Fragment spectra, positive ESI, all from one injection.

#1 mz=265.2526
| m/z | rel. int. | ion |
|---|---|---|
| 69.070 | 60 | C5H9+ |
| 81.070 | 55 | C6H9+ |
| 83.086 | 53 | C6H11+ |
| 95.086 | 64 | C7H11+ |
| 97.101 | 50 | C7H13+ |
| 109.101 | 36 | C8H13+ |
| 121.101 | 36 |  |
| 135.117 | 38 | C10H15+ |
| 247.243 | 49 | C18H31+ |
| 265.253 | 100 | C18H33O+ precursor |
Result: C18H34O2, seen as [M+H-H2O]+: FA 18:1. Belongs to fatty acid. Observed at 8.4 min.

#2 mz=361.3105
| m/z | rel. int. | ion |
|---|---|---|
| 57.070 | 86 | C4H9+ |
| 69.070 | 100 | C5H9+ |
| 71.086 | 87 | C5H11+ |
| 81.070 | 75 | C6H9+ |
| 85.101 | 61 | C6H13+ |
| 95.086 | 96 | C7H11+ |
| 107.086 | 61 | C8H11+ |
| 109.101 | 85 | C8H13+ |
| 133.101 | 70 |  |
| 161.133 | 97 | C12H17+ |
Result: Ion formula probably C24H41O2+. (p = 0.77). Observed at 8.3 min.

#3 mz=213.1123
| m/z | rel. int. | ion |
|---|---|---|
| 55.055 | 12 | C4H7+ |
| 83.086 | 63 | C6H11+ |
| 93.070 | 13 | C7H9+ |
| 95.086 | 10 | C7H11+ |
| 111.081 | 35 | C7H11O+ |
| 121.065 | 9 | C8H9O+ |
| 139.076 | 8 | C8H11O2+ |
| 157.086 | 22 | C8H13O3+ |
| 175.097 | 37 | C8H15O4+ |
| 213.112 | 100 | C11H17O4+ precursor |
Result: Composition C11H17O4+; not identified further. (p = 0.99). Observed at 8.3 min.
Structure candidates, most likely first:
- 8-oxo-8-prop-2-ynoxyoctanoic acid, C#CCOC(=O)CCCCCCC(=O)O as [M+H]+ (0.26)
- 8-(oxiran-2-ylmethoxy)-8-oxooctanoic acid, O=C(O)CCCCCCC(=O)OCC1CO1 as [M+H-H2O]+ (0.12)
- none of these (0.62)

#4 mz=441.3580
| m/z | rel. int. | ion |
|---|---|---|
| 55.055 | 28 | C4H7+ |
| 57.070 | 33 | C4H9+ |
| 69.070 | 26 | C5H9+ |
| 71.086 | 29 | C5H11+ |
| 83.086 | 100 | C6H11+ |
| 95.086 | 33 | C7H11+ |
| 111.081 | 40 | C7H11O+ |
| 129.091 | 25 | C7H13O2+ |
| 313.274 | 61 | C19H37O3+ |
| 441.360 | 25 | C26H49O5+ precursor |
Result: Formula only (level 4): C26H48O5, [M+H]+. Observed at 8.4 min.

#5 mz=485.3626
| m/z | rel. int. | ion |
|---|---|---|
| 81.070 | 65 | C6H9+ |
| 83.086 | 19 | C6H11+ |
| 95.086 | 100 | C7H11+ |
| 109.101 | 62 | C8H13+ |
| 123.117 | 52 | C9H15+ |
| 137.133 | 100 | C10H17+ |
| 179.180 | 18 | C13H23+ |
| 201.164 | 21 | C15H21+ |
| 425.342 | 35 |  |
| 485.365 | 35 | C31H49O4+ precursor |
Result: Level 3: related to the [M+H-H2O]+ ion of Betulinic Acid, C=C(C)C1CCC2(C(=O)O)CCC3(C)C(CCC4C5(C)CCC(O)C(C)(C)C5CCC43C)C12, with +CH2O2 (+46.0055 Da). That gives C31H49O4+. The link is tentative. Observed at 8.2 min.

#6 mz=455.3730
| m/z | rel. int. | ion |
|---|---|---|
| 55.055 | 58 | C4H7+ |
| 57.070 | 65 | C4H9+ |
| 71.086 | 51 | C5H11+ |
| 81.070 | 52 | C6H9+ |
| 83.086 | 56 | C6H11+ |
| 85.101 | 36 | C6H13+ |
| 95.086 | 57 | C7H11+ |
| 97.101 | 100 | C7H13+ |
| 125.096 | 81 |  |
| 455.373 | 57 | C27H51O5+ precursor |
Result: Ion formula probably C27H51O5+. Class: Glycerolipids. (p = 0.88). Observed at 8.4 min.

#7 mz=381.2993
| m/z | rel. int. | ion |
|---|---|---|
| 57.070 | 35 | C4H9+ |
| 69.070 | 30 | C5H9+ |
| 71.086 | 25 | C5H11+ |
| 81.070 | 33 | C6H9+ |
| 83.086 | 16 | C6H11+ |
| 85.101 | 21 | C6H13+ |
| 95.086 | 33 | C7H11+ |
| 97.065 | 100 | C6H9O+ |
| 125.060 | 49 | C7H9O2+ |
| 143.070 | 38 | C7H11O3+ |
Result: Composition C23H41O4+; not identified further. (p = 0.99). Observed at 8.4 min.

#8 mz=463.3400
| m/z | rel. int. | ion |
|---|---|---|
| 57.070 | 66 | C4H9+ |
| 69.070 | 57 | C5H9+ |
| 71.086 | 38 | C5H11+ |
| 81.070 | 50 | C6H9+ |
| 83.086 | 40 | C6H11+ |
| 95.085 | 63 | C7H11+ |
| 109.102 | 42 | C8H13+ |
| 169.087 | 72 | C9H13O3+ |
| 403.320 | 100 | C26H43O3+ |
| 445.331 | 90 | C28H45O4+ |
Result: Level 4: C28H47O5+. Observed at 8.4 min.

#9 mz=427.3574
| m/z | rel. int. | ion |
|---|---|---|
| 57.070 | 35 | C4H9+ |
| 69.070 | 51 | C5H9+ |
| 81.070 | 56 | C6H9+ |
| 95.086 | 82 | C7H11+ |
| 107.086 | 33 | C8H11+ |
| 109.101 | 47 | C8H13+ |
| 145.101 | 34 | C11H13+ |
| 147.117 | 35 | C11H15+ |
| 165.091 | 42 | C10H13O2+ |
| 427.360 | 100 | C29H47O2+ precursor |
Result: Ion formula probably C29H47O2+. (p = 0.72). Observed at 8.3 min.
Structure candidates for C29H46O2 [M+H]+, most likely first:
- CC(C)=CCCC(C)=CCCC(C)CCCC1(C)CCc2c(C)c(O)c(C)c(C)c2O1 (0.44)
- none of these (0.56)

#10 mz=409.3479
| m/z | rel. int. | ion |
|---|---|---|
| 57.070 | 13 | C4H9+ |
| 69.070 | 18 | C5H9+ |
| 71.086 | 14 | C5H11+ |
| 81.070 | 29 | C6H9+ |
| 83.086 | 15 | C6H11+ |
| 95.086 | 27 | C7H11+ |
| 97.101 | 12 | C7H13+ |
| 109.101 | 18 | C8H13+ |
| 173.097 | 16 | C12H13O+ |
| 409.348 | 100 | C29H45O+ precursor |
Result: Composition C29H45O+; not identified further. (p = 1.00). Observed at 8.5 min.

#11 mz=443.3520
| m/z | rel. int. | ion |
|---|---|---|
| 57.070 | 59 | C4H9+ |
| 69.070 | 85 | C5H9+ |
| 71.086 | 50 | C5H11+ |
| 81.070 | 78 | C6H9+ |
| 95.086 | 100 | C7H11+ |
| 97.101 | 56 | C7H13+ |
| 107.086 | 62 | C8H11+ |
| 109.101 | 70 | C8H13+ |
| 397.353 | 49 |  |
| 443.350 | 49 | C29H47O3+ precursor |
Result: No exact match. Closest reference: ergocalciferol, C=C1CCC(O)CC1=CC=C1CCCC2(C)C1CCC2C(C)C=CC(C)C(C)C ([M+H]+ 397.3465), shifted by +46.0055 (+CH2O2). So [M+H]+ of C29H46O3. The link is tentative. Observed at 8.2 min.

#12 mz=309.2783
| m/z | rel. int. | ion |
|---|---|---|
| 57.070 | 26 | C4H9+ |
| 67.055 | 21 | C5H7+ |
| 69.070 | 46 | C5H9+ |
| 71.086 | 30 | C5H11+ |
| 81.070 | 55 | C6H9+ |
| 83.086 | 49 | C6H11+ |
| 95.086 | 57 | C7H11+ |
| 97.101 | 23 | C7H13+ |
| 109.101 | 37 | C8H13+ |
| 309.281 | 100 | C20H37O2+ precursor |
Result: Composition C20H37O2+; not identified further. Class: Fatty Acyls. (p = 1.00). Observed at 8.4 min.

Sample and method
Species: Homo sapiens
Acquired on: Q Exactive
Preparation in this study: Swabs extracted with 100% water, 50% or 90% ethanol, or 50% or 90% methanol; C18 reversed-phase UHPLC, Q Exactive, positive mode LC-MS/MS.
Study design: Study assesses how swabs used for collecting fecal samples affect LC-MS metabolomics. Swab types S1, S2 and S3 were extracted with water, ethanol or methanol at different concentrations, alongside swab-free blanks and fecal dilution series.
Run details: extract: 90% methanol; method: C18 RP-UHPLC Q Exactive positive; swab type: S3; material: feces
Data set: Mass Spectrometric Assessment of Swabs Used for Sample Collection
Tags: Swab, metabolomics, GNPS, feces
